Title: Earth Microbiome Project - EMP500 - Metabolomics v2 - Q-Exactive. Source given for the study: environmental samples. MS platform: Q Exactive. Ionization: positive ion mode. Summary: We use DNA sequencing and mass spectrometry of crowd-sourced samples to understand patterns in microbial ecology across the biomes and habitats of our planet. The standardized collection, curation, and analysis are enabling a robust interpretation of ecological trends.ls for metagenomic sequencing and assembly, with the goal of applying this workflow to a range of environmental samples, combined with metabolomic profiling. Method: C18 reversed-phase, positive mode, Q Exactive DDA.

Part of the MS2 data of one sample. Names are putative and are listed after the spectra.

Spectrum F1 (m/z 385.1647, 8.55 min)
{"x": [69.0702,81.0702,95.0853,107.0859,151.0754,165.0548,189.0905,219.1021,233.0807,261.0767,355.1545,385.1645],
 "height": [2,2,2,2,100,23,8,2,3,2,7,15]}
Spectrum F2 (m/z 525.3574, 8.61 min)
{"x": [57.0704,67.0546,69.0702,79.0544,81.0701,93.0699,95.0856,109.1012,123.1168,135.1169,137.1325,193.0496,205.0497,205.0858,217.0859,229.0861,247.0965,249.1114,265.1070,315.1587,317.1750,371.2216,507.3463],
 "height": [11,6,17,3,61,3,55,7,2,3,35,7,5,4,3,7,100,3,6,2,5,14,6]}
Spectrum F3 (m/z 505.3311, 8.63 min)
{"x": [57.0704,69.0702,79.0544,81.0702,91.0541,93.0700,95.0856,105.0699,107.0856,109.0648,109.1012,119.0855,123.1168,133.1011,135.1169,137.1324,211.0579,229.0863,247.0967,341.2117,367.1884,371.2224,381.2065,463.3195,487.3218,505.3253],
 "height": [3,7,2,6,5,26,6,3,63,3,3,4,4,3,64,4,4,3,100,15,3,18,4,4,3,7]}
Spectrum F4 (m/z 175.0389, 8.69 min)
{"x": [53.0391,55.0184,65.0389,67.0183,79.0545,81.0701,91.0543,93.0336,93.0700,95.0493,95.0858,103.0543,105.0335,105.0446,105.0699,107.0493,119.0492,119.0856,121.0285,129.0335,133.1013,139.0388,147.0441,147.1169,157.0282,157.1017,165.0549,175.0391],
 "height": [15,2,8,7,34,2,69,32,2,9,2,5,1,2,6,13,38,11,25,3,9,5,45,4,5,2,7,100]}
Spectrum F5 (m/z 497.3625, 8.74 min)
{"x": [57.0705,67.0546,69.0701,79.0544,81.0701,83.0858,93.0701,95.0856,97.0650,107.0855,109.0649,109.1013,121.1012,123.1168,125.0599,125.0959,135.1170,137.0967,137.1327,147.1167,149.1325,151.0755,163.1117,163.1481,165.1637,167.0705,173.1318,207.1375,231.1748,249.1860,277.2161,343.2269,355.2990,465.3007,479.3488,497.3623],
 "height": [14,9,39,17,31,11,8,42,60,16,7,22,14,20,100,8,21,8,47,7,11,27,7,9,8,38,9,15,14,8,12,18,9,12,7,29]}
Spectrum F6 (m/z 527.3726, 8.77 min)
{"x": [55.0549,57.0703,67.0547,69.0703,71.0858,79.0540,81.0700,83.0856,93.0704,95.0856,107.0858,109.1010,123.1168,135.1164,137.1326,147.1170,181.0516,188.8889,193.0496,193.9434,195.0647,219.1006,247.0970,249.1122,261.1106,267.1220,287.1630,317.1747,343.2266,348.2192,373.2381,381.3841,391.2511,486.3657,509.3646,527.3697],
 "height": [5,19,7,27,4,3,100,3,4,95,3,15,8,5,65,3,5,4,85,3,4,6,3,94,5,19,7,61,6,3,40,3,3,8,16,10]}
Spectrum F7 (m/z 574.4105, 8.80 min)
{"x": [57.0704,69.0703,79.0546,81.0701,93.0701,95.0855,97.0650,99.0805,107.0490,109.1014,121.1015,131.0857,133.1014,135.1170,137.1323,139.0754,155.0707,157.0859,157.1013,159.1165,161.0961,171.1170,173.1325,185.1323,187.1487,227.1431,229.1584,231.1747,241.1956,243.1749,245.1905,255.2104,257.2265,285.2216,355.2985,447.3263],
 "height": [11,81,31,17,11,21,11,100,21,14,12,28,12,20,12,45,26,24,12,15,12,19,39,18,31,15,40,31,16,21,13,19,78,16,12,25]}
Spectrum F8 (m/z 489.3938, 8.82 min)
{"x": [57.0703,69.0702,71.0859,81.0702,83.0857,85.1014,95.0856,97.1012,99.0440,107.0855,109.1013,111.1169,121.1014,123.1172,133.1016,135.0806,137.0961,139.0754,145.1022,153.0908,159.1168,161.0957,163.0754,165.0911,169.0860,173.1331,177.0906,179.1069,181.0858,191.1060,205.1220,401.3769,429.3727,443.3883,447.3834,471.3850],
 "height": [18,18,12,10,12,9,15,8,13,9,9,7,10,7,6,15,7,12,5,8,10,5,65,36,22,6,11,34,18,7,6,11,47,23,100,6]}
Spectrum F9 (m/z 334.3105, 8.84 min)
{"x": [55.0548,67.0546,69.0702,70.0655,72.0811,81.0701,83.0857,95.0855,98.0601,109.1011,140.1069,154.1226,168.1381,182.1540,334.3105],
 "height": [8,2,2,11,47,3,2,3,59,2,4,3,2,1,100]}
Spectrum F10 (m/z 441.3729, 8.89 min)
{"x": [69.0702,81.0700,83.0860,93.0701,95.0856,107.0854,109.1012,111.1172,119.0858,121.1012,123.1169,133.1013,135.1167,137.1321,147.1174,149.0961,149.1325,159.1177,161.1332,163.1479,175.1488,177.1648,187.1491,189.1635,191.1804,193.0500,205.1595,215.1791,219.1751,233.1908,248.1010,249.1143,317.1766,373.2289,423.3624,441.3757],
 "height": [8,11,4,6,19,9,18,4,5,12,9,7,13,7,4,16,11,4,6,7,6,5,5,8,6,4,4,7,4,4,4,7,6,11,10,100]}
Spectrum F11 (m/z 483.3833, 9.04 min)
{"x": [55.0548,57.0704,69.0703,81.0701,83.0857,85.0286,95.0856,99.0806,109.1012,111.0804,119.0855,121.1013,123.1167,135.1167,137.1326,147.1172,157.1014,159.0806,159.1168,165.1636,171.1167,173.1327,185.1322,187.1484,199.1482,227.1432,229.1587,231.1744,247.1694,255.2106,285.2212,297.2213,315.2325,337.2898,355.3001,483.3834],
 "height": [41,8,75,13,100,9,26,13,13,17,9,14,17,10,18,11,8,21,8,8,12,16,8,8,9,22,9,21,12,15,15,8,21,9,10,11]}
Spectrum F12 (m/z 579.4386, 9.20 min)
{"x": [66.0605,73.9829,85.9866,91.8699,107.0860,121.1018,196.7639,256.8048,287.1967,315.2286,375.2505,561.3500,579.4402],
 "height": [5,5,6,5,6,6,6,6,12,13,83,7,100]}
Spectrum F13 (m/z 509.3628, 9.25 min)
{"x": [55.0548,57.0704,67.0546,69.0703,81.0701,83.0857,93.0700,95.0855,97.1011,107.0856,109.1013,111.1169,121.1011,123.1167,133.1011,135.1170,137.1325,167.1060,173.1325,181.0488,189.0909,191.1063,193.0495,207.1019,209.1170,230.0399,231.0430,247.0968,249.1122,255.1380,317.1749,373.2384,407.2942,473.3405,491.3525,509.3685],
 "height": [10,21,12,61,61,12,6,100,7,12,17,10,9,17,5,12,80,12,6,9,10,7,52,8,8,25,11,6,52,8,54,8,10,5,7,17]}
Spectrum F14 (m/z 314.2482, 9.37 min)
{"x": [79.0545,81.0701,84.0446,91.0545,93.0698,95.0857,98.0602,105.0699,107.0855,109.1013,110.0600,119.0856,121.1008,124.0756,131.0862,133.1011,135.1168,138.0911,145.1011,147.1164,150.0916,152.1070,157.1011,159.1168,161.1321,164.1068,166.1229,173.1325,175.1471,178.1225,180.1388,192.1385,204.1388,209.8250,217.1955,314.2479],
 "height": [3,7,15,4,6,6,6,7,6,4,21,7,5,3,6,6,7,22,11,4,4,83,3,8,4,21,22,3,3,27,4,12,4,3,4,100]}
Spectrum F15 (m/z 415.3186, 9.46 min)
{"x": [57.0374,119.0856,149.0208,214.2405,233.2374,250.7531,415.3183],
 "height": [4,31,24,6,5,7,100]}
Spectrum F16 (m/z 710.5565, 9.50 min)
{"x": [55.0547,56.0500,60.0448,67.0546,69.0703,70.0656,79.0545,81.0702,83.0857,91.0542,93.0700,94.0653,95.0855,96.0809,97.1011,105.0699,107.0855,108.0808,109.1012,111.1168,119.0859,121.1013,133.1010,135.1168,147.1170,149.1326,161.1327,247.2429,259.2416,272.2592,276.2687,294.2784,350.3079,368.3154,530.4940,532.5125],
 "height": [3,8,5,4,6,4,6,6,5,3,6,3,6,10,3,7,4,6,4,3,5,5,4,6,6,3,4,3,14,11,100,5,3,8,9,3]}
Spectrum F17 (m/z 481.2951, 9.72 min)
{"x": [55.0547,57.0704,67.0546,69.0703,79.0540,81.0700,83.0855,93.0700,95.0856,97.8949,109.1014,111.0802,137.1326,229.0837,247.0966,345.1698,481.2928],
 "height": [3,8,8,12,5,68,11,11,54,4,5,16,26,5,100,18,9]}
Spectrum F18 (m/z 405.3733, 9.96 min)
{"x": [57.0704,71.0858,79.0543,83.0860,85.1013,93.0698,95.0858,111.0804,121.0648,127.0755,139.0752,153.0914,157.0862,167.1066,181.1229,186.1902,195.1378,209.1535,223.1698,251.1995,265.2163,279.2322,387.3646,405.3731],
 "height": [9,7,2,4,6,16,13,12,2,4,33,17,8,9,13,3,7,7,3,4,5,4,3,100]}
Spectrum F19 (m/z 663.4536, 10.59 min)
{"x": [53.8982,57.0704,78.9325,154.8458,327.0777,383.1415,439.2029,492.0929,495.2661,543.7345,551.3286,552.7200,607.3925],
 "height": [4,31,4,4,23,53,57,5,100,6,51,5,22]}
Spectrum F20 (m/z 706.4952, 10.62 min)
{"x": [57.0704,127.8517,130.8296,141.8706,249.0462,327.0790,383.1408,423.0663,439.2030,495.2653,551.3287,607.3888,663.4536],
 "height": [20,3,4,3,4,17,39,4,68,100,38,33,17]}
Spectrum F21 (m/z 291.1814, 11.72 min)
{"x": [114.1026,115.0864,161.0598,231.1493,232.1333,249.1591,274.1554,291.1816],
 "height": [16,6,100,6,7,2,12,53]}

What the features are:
F1 (385.1647): Ion formula C22H25O6+; adduct and structure open.
Annotated peaks: 151.0754 C9H11O2+; 165.0548 C9H9O3+; 189.0905 C12H13O2+; 355.1545 C21H23O5+ loss of CH2O; 385.1645 precursor
F2 (525.3574): Best ion formula, uncertain: C33H49O5+.
Annotated peaks: 57.0704 C4H9+; 67.0546 C5H7+; 69.0702 C5H9+; 81.0701 C6H9+; 95.0856 C7H11+; 109.1012 C8H13+; 137.1325 C10H17+; 193.0496 C10H9O4+; 205.0497 C11H9O4+; 229.0861 C14H13O3+; 247.0965 C14H15O4+; 265.1070 C14H17O5+; 317.1750 C19H25O4+; 371.2216 C23H31O4+; 507.3463 C33H47O4+ loss of H2O
F3 (505.3311): Level 4: C33H45O4+.
Annotated peaks: 69.0702 C5H9+; 81.0702 C6H9+; 91.0541 C7H7+; 93.0700 C7H9+; 95.0856 C7H11+; 107.0856 C8H11+; 119.0855 C9H11+; 247.0967 C14H15O4+; 341.2117 C22H29O3+; 371.2224 C23H31O4+; 381.2065 C24H29O4+; 463.3195 C31H43O3+ loss of C2H2O
F4 (175.0389): Ion formula C10H7O3+; adduct and structure open.
Annotated peaks: 67.0183 C4H3O+; 91.0543 C7H7+ loss of C3O3; 93.0336 C6H5O+ loss of C4H2O2; 103.0543 C8H7+ loss of C2O3; 119.0492 C8H7O+ loss of C2O2; 121.0285 C7H5O2+ loss of C3H2O; 129.0335 C9H5O+ loss of CH2O2; 147.0441 C9H7O2+ loss of CO; 175.0391 precursor
F5 (497.3625): Ion formula C32H49O4+; adduct and structure open.
Annotated peaks: 57.0705 C4H9+; 67.0546 C5H7+; 69.0701 C5H9+; 79.0544 C6H7+; 81.0701 C6H9+; 83.0858 C6H11+; 93.0701 C7H9+; 95.0856 C7H11+; 97.0650 C6H9O+; 107.0855 C8H11+; 109.0649 C7H9O+; 109.1013 C8H13+; 125.0599 C7H9O2+; 125.0959 C8H13O+; 137.0967 C9H13O+; 137.1327 C10H17+; 149.1325 C11H17+; 151.0755 C9H11O2+; 163.1117 C11H15O+; 163.1481 C12H19+; 165.1637 C12H21+; 167.0705 C9H11O3+; 173.1318 C13H17+; 207.1375 C13H19O2+; 231.1748 C16H23O+; 277.2161 C18H29O2+; 343.2269 C22H31O3+; 355.2990 C25H39O+; 497.3623 precursor
F6 (527.3726): Best ion formula, uncertain: C33H51O5+. This ion alone may not settle the call.
Annotated peaks: 55.0549 C4H7+; 57.0703 C4H9+; 67.0547 C5H7+; 69.0703 C5H9+; 71.0858 C5H11+; 81.0700 C6H9+; 93.0704 C7H9+; 95.0856 C7H11+; 109.1010 C8H13+; 137.1326 C10H17+; 193.0496 C10H9O4+; 249.1122 C14H17O4+; 267.1220 C14H19O5+; 317.1747 C19H25O4+; 343.2266 C22H31O3+; 373.2381 C23H33O4+; 527.3697 precursor
F7 (574.4105): Best ion formula, uncertain: C34H56NO6+.
Annotated peaks: 57.0704 C4H9+; 69.0703 C5H9+; 79.0546 C6H7+; 81.0701 C6H9+; 93.0701 C7H9+; 95.0855 C7H11+; 97.0650 C6H9O+; 99.0805 C6H11O+; 107.0490 C7H7O+; 109.1014 C8H13+; 131.0857 C10H11+; 137.1323 C10H17+; 139.0754 C8H11O2+; 155.0707 C8H11O3+; 157.0859 C8H13O3+; 157.1013 C12H13+; 159.1165 C12H15+; 161.0961 C11H13O+; 171.1170 C13H15+; 173.1325 C13H17+; 185.1323 C14H17+; 187.1487 C14H19+; 227.1431 C16H19O+; 229.1584 C16H21O+; 231.1747 C16H23O+; 241.1956 C18H25+; 243.1749 C17H23O+; 245.1905 C17H25O+; 255.2104 C19H27+; 257.2265 C19H29+; 285.2216 C20H29O+; 355.2985 C25H39O+; 447.3263 C31H43O2+
F8 (489.3938): Ion formula C31H53O4+; adduct and structure open.
Annotated peaks: 57.0703 C4H9+; 69.0702 C5H9+; 71.0859 C5H11+; 81.0702 C6H9+; 83.0857 C6H11+; 85.1014 C6H13+; 95.0856 C7H11+; 97.1012 C7H13+; 99.0440 C5H7O2+; 107.0855 C8H11+; 109.1013 C8H13+; 111.1169 C8H15+; 135.0806 C9H11O+; 137.0961 C9H13O+; 139.0754 C8H11O2+; 145.1022 C11H13+; 153.0908 C9H13O2+; 159.1168 C12H15+; 161.0957 C11H13O+; 163.0754 C10H11O2+; 165.0911 C10H13O2+; 169.0860 C9H13O3+; 173.1331 C13H17+; 177.0906 C11H13O2+; 179.1069 C11H15O2+; 181.0858 C10H13O3+; 191.1060 C12H15O2+; 205.1220 C13H17O2+; 401.3769 C28H49O+ loss of C3H4O3; 429.3727 C29H49O2+ loss of C2H4O2; 443.3883 C30H51O2+ loss of CH2O2; 447.3834 C29H51O3+ loss of C2H2O
F9 (334.3105): Ion formula C22H40NO+; adduct and structure open. Likely class: Pyrrolidines.
Annotated peaks: 55.0548 C4H7+; 70.0655 C4H8N+; 72.0811 C4H10N+; 81.0701 C6H9+; 95.0855 C7H11+; 98.0601 C5H8NO+; 140.1069 C8H14NO+; 154.1226 C9H16NO+; 334.3105 precursor
F10 (441.3729): Formula C30H48O2, ion [M+H]+. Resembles 11-oxo-alpha-amyrin (C12(C)CCC(C)C(C)C1C1=CC(=O)C3C4(C)CCC(O)C(C)(C)C4CCC3(C)C1(C)CC2) but not peak for peak; possibly an isomer. Alternative with the same formula: 22-Hydoxy-2-hopen-1-one (CC(C)(O)C1CCC2(C)C1CCC1(C)C2CCC2C3(C)C(=O)C=CC(C)(C)C3CCC21C). Compound class: Lipids and lipid-like molecules / Prenol lipids.
Annotated peaks: 69.0702 C5H9+; 81.0700 C6H9+; 83.0860 C6H11+; 93.0701 C7H9+; 95.0856 C7H11+; 107.0854 C8H11+; 109.1012 C8H13+; 119.0858 C9H11+; 137.1321 C10H17+; 149.0961 C10H13O+; 149.1325 C11H17+; 161.1332 C12H17+; 163.1479 C12H19+; 175.1488 C13H19+; 177.1648 C13H21+; 187.1491 C14H19+; 189.1635 C14H21+; 191.1804 C14H23+; 215.1791 C16H23+; 233.1908 C16H25O+; 423.3624 C30H47O+ loss of H2O; 441.3757 precursor
F11 (483.3833): Ion formula C32H51O3+; adduct and structure open.
Annotated peaks: 55.0548 C4H7+; 57.0704 C4H9+; 69.0703 C5H9+; 81.0701 C6H9+; 83.0857 C6H11+; 85.0286 C4H5O2+; 95.0856 C7H11+; 99.0806 C6H11O+; 109.1012 C8H13+; 111.0804 C7H11O+; 119.0855 C9H11+; 137.1326 C10H17+; 157.1014 C12H13+; 159.0806 C11H11O+; 159.1168 C12H15+; 165.1636 C12H21+; 171.1167 C13H15+; 173.1327 C13H17+; 185.1322 C14H17+; 187.1484 C14H19+; 199.1482 C15H19+; 227.1432 C16H19O+; 229.1587 C16H21O+; 231.1744 C16H23O+; 247.1694 C16H23O2+; 255.2106 C19H27+; 285.2212 C20H29O+; 297.2213 C21H29O+; 315.2325 C21H31O2+; 337.2898 C25H37+; 355.3001 C25H39O+; 483.3834 precursor
Possible structures for C32H50O3 [M+H]+ (probability): CCCC(CC1CC(=O)c2c(C)c(CCC(C)CC)cc(C(C)C)c2C1)C(CC)C(=O)CC(C)=O, p=6%; CCCC(CC1CC(=O)c2c(C)c(CCCC(C)C)cc(C(C)C)c2C1)C(CC)C(=O)CC(C)=O, p=5%; CCCCCCC(C)(C)c1ccc2c(c1C)C(=O)CC(CC(CCC)C(CC)C(=O)CC(C)=O)C2, p=4%; CCCCCCc1cc(C(C)C)c2c(c1C)C(=O)CC(CC(CCC)C(CC)C(=O)CC(C)=O)C2, p=3%; not listed, p=82%
F12 (579.4386): Ion formula C36H60NaO4+; adduct and structure open. Likely class: Fatty Acyls. This ion alone may not settle the call.
Annotated peaks: 107.0860 C8H11+; 315.2286 C19H32NaO2+; 375.2505 C21H36NaO4+; 579.4402 precursor
F13 (509.3628): Best ion formula, uncertain: C33H49O4+.
Annotated peaks: 55.0548 C4H7+; 57.0704 C4H9+; 67.0546 C5H7+; 69.0703 C5H9+; 81.0701 C6H9+; 83.0857 C6H11+; 93.0700 C7H9+; 95.0855 C7H11+; 97.1011 C7H13+; 107.0856 C8H11+; 109.1013 C8H13+; 111.1169 C8H15+; 137.1325 C10H17+; 167.1060 C10H15O2+; 173.1325 C13H17+; 181.0488 C9H9O4+; 189.0909 C12H13O2+; 191.1063 C12H15O2+; 193.0495 C10H9O4+; 207.1019 C12H15O3+; 209.1170 C12H17O3+; 247.0968 C14H15O4+; 249.1122 C14H17O4+; 255.1380 C17H19O2+; 317.1749 C19H25O4+; 373.2384 C23H33O4+; 407.2942 C28H39O2+; 473.3405 C33H45O2+ loss of 2 H2O; 491.3525 C33H47O3+ loss of H2O; 509.3685 precursor
F14 (314.2482): Best ion formula, uncertain: C21H32NO+.
Annotated peaks: 81.0701 C6H9+; 84.0446 C4H6NO+; 91.0545 C7H7+; 93.0698 C7H9+; 95.0857 C7H11+; 98.0602 C5H8NO+; 105.0699 C8H9+; 107.0855 C8H11+; 109.1013 C8H13+; 110.0600 C6H8NO+; 119.0856 C9H11+; 131.0862 C10H11+; 138.0911 C8H12NO+; 145.1011 C11H13+; 150.0916 C9H12NO+; 152.1070 C9H14NO+; 157.1011 C12H13+; 159.1168 C12H15+; 161.1321 C12H17+; 164.1068 C10H14NO+; 166.1229 C10H16NO+; 178.1225 C11H16NO+; 180.1388 C11H18NO+; 192.1385 C12H18NO+; 204.1388 C13H18NO+; 217.1955 C16H25+ loss of C5H7NO; 314.2479 precursor
F15 (415.3186): Ion formula C25H44NaO3+; adduct and structure open. This ion alone may not settle the call.
Annotated peaks: 119.0856 C9H11+; 149.0208 C6H6NaO3+; 415.3183 precursor
F16 (710.5565): Ion formula C41H76NO8+; adduct and structure open. Likely class: Sphingolipids.
Annotated peaks: 56.0500 C3H6N+; 60.0448 C2H6NO+; 67.0546 C5H7+; 69.0703 C5H9+; 79.0545 C6H7+; 81.0702 C6H9+; 83.0857 C6H11+; 93.0700 C7H9+; 95.0855 C7H11+; 96.0809 C6H10N+; 105.0699 C8H9+; 108.0808 C7H10N+; 119.0859 C9H11+; 259.2416 C19H31+; 272.2592 C16H34NO2+; 276.2687 C19H34N+; 294.2784 C19H36NO+; 368.3154 C22H42NO3+; 530.4940 C35H64NO2+
F17 (481.2951): Best ion formula, uncertain: C30H41O5+.
Annotated peaks: 57.0704 C4H9+; 67.0546 C5H7+; 69.0703 C5H9+; 79.0540 C6H7+; 81.0700 C6H9+; 83.0855 C6H11+; 93.0700 C7H9+; 95.0856 C7H11+; 109.1014 C8H13+; 111.0802 C7H11O+; 137.1326 C10H17+; 247.0966 C14H15O4+; 345.1698 C20H25O5+; 481.2928 precursor
F18 (405.3733): The ion is best explained as C27H49O2+.
Annotated peaks: 57.0704 C4H9+; 71.0858 C5H11+; 79.0543 C6H7+; 83.0860 C6H11+; 85.1013 C6H13+; 93.0698 C7H9+; 95.0858 C7H11+; 111.0804 C7H11O+; 121.0648 C8H9O+; 127.0755 C7H11O2+; 139.0752 C8H11O2+; 153.0914 C9H13O2+; 167.1066 C10H15O2+; 181.1229 C11H17O2+; 195.1378 C12H19O2+; 209.1535 C13H21O2+; 223.1698 C14H23O2+; 265.2163 C17H29O2+; 279.2322 C18H31O2+; 405.3731 precursor
F19 (663.4536): Not annotated.
F20 (706.4952): Unknown.
F21 (291.1814): Likely formula C15H22N4O2 ([M+H]+, ion C15H23N4O2+). Likely class: Cinnamic acids and derivatives.
Annotated peaks: 114.1026 C5H12N3+; 115.0864 C5H11N2O+; 161.0598 C10H9O2+; 231.1493 C14H19N2O+ loss of CH4N2O; 232.1333 C14H18NO2+ loss of CH5N3; 274.1554 C15H20N3O2+ loss of NH3; 291.1816 precursor
Possible structures for C15H22N4O2 [M+H]+ (probability): COc1ccc(C=CC(=O)NCCCCNC(=N)N)cc1 (in silico), p=16%; Cc1cc(C=CC(=O)NCCCCNC(=N)N)ccc1O (in silico), p=3%; COc1cccc(C=CC(=O)NCCCCNC(=N)N)c1 (in silico), p=3%; not listed, p=78%
